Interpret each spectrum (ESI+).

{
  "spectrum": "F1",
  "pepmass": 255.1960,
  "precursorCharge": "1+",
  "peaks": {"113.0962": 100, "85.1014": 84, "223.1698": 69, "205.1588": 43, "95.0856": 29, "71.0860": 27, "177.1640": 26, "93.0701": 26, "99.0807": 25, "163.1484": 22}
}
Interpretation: Composition C15H27O3+; not identified further. Estimated probability 1.00. Retention time: 505 s.
Fragment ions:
- 71.0860 C5H11+
- 85.1014 C6H13+
- 93.0701 C7H9+
- 95.0856 C7H11+
- 99.0807 C6H11O+
- 113.0962 C7H13O+
- 163.1484 C12H19+ (C3H8O3 lost)
- 177.1640 C13H21+ (C2H6O3 lost)
- 205.1588 C14H21O+ (CH6O2 lost)
- 223.1698 C14H23O2+ (CH4O lost)

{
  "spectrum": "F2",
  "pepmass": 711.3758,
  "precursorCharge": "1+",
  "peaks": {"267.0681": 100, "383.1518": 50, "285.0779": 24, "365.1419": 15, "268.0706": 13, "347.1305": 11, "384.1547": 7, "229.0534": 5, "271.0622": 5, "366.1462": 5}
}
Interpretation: No confident match or formula. Retention time: 526 s.

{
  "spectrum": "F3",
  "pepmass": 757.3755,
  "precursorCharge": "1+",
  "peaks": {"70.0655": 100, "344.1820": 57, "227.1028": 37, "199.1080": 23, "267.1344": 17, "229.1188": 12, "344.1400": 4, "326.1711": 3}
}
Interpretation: Unassigned. Retention time: 540 s.

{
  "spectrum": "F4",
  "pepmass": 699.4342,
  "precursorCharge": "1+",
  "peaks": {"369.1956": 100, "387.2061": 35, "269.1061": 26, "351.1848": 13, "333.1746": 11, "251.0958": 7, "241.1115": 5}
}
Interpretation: Not annotated. Retention time: 546 s.

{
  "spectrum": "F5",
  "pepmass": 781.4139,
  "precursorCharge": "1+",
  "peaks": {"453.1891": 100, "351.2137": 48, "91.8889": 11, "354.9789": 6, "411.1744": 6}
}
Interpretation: Unknown. Retention time: 559 s.

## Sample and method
Source given for the study: 818|Bacteroides thetaiotaomicron
Mass spectrometer: Q Exactive
Treatment: Lettuce extract
Medium: PSB
Extract: C18 SPE, methanol-water (1:1)
Method: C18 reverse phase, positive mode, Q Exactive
Time: 0 h
Data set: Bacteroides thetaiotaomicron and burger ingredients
